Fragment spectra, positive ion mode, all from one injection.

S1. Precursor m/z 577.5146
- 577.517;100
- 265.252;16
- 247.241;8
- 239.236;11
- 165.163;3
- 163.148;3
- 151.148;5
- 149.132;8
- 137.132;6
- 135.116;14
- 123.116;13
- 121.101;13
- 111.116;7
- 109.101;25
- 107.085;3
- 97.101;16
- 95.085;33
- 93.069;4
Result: The ion is C37H69O4+. Class: Glycerolipids. RT 73.7 min.
Peak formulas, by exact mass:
93.069 C7H9+
95.085 C7H11+
97.101 C7H13+
107.085 C8H11+
109.101 C8H13+
111.116 C8H15+
121.101 C9H13+
123.116 C9H15+
135.116 C10H15+
137.132 C10H17+
149.132 C11H17+
151.148 C11H19+
163.148 C12H19+
165.163 C12H21+
239.236 C16H31O+
247.241 C18H31+
265.252 C18H33O+
577.517 C37H69O4+ (precursor)

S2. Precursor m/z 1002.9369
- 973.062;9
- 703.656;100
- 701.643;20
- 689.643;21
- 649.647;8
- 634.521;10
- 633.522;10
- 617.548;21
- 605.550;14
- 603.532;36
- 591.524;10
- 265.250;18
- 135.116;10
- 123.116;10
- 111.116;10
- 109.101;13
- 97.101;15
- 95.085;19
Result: triacylglycerol; TG 61:2; C64H120O6; [M+NH4]+. Sum composition; the individual chains are not resolved. RT 74.0 min.
Peak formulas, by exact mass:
95.085 C7H11+
97.101 C7H13+
109.101 C8H13+
111.116 C8H15+
123.116 C9H15+
135.116 C10H15+
603.532 C39H71O4+
605.550 C39H73O4+
617.548 C40H73O4+
649.647 C43H85O3+
689.643 C45H85O4+
701.643 C46H85O4+
703.656 C46H87O4+

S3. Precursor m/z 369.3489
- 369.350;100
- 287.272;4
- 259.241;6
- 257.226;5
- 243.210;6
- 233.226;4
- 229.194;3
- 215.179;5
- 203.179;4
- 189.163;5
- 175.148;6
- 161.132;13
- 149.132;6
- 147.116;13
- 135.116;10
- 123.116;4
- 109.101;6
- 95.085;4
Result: The ion is C27H45+. Class: Steroids and steroid derivatives. RT 74.3 min.
Peak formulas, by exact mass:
95.085 C7H11+
109.101 C8H13+
123.116 C9H15+
135.116 C10H15+
147.116 C11H15+
149.132 C11H17+
161.132 C12H17+
175.148 C13H19+ (C14H26 lost)
189.163 C14H21+ (C13H24 lost)
203.179 C15H23+ (C12H22 lost)
215.179 C16H23+ (C11H22 lost)
229.194 C17H25+ (C10H20 lost)
233.226 C17H29+ (C10H16 lost)
243.210 C18H27+ (C9H18 lost)
257.226 C19H29+ (C8H16 lost)
259.241 C19H31+ (C8H14 lost)
287.272 C21H35+ (C6H10 lost)
369.350 C27H45+ (precursor)

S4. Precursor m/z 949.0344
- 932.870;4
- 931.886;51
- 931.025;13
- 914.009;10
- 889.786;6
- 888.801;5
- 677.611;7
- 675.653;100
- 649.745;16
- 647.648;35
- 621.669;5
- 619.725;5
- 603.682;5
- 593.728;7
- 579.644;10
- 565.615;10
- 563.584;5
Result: No annotation. RT 74.6 min.

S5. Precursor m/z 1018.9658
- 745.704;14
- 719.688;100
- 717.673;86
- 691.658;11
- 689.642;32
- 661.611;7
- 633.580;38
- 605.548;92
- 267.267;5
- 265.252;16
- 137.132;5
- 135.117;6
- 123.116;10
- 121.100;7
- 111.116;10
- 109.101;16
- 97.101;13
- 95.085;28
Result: Level 3: TG 62:1 | C65H124O6 | [M+NH4]+. Sum composition; the individual chains are not resolved. RT 74.9 min.
Peak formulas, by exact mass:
95.085 C7H11+
97.101 C7H13+
109.101 C8H13+
111.116 C8H15+
121.100 C9H13+
123.116 C9H15+
135.117 C10H15+
137.132 C10H17+
265.252 C18H33O+
267.267 C18H35O+
605.548 C39H73O4+
633.580 C41H77O4+
661.611 C43H81O4+
689.642 C45H85O4+
691.658 C45H87O4+
717.673 C47H89O4+
719.688 C47H91O4+
745.704 C49H93O4+

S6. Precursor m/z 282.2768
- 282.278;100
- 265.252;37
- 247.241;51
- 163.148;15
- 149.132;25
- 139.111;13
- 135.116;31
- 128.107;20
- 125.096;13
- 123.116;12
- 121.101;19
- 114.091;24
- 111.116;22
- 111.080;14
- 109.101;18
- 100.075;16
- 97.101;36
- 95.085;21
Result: [M+H]+ of FA 18:1 amide, C18H35NO; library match, given at the level the spectrum supports. Double-bond position and branching are not determined. RT 75.2 min.
Peak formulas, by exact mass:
95.085 C7H11+ (C11H25NO lost)
97.101 C7H13+ (C11H23NO lost)
100.075 C5H10NO+ (C13H26 lost)
109.101 C8H13+ (C10H23NO lost)
111.080 C7H11O+ (C11H25N lost)
111.116 C8H15+ (C10H21NO lost)
114.091 C6H12NO+ (C12H24 lost)
121.101 C9H13+ (C9H23NO lost)
123.116 C9H15+ (C9H21NO lost)
125.096 C8H13O+ (C10H23N lost)
128.107 C7H14NO+ (C11H22 lost)
135.116 C10H15+ (C8H21NO lost)
139.111 C9H15O+ (C9H21N lost)
149.132 C11H17+ (C7H19NO lost)
247.241 C18H31+ (H2O + NH3 lost)
265.252 C18H33O+ (NH3 lost)
282.278 C18H36NO+ (precursor)

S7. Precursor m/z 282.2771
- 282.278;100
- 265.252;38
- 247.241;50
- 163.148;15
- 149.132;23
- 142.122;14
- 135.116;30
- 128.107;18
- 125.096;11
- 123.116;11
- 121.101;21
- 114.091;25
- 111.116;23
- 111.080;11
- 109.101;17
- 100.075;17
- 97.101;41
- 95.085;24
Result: FA 18:1 amide, C18H35NO, [M+H]+ (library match). (fatty acid amide). RT 76.2 min.
Peak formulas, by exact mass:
95.085 C7H11+ (C11H25NO lost)
97.101 C7H13+ (C11H23NO lost)
100.075 C5H10NO+ (C13H26 lost)
109.101 C8H13+ (C10H23NO lost)
111.080 C7H11O+ (C11H25N lost)
111.116 C8H15+ (C10H21NO lost)
114.091 C6H12NO+ (C12H24 lost)
121.101 C9H13+ (C9H23NO lost)
123.116 C9H15+ (C9H21NO lost)
125.096 C8H13O+ (C10H23N lost)
128.107 C7H14NO+ (C11H22 lost)
135.116 C10H15+ (C8H21NO lost)
142.122 C8H16NO+ (C10H20 lost)
149.132 C11H17+ (C7H19NO lost)
247.241 C18H31+ (H2O + NH3 lost)
265.252 C18H33O+ (NH3 lost)
282.278 C18H36NO+ (precursor)

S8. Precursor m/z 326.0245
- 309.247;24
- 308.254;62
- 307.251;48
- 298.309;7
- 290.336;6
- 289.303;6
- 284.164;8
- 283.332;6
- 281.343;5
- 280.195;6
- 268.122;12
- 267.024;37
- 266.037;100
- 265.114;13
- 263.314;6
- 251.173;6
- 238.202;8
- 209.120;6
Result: No annotation. RT 76.9 min.

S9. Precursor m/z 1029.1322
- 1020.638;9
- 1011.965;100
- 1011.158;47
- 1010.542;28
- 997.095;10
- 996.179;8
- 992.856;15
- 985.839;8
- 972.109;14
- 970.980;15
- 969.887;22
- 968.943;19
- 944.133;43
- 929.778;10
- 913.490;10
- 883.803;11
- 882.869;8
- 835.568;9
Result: Unknown. RT 76.9 min.

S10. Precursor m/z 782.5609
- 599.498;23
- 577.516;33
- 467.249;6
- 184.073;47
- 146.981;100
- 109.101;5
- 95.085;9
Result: [M+Na]+ of PC 34:1, C42H82NO8P. RT 77.7 min.
Peak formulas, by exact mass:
95.085 C7H11+
109.101 C8H13+
146.981 C2H5NaO4P+
599.498 C37H68NaO4+ (C5H14NO4P lost)

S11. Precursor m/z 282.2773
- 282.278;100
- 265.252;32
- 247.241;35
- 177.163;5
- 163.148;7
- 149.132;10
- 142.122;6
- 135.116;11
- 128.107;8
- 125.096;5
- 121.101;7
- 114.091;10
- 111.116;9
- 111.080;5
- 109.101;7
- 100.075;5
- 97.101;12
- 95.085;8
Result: [M+H]+ of FA 18:1 amide, C18H35NO; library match, given at the level the spectrum supports. The chain is known only by its carbons and double bonds. Belongs to fatty acid amide. RT 78.2 min.
Peak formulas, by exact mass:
95.085 C7H11+ (C11H25NO lost)
97.101 C7H13+ (C11H23NO lost)
100.075 C5H10NO+ (C13H26 lost)
109.101 C8H13+ (C10H23NO lost)
111.080 C7H11O+ (C11H25N lost)
111.116 C8H15+ (C10H21NO lost)
114.091 C6H12NO+ (C12H24 lost)
121.101 C9H13+ (C9H23NO lost)
125.096 C8H13O+ (C10H23N lost)
128.107 C7H14NO+ (C11H22 lost)
135.116 C10H15+ (C8H21NO lost)
142.122 C8H16NO+ (C10H20 lost)
149.132 C11H17+ (C7H19NO lost)
247.241 C18H31+ (H2O + NH3 lost)
265.252 C18H33O+ (NH3 lost)
282.278 C18H36NO+ (precursor)

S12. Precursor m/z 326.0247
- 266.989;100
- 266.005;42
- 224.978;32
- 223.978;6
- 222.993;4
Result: Not annotated. RT 78.9 min.

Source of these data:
Sample origin: Homo sapiens
Acquired on: LTQ Orbitrap Velos
Material: Calu-3 2B4 cells
Treatment: MERS-CoV delta35 mutant infection
Method: lipidomics, positive mode
Time: 0 hours
Dataset: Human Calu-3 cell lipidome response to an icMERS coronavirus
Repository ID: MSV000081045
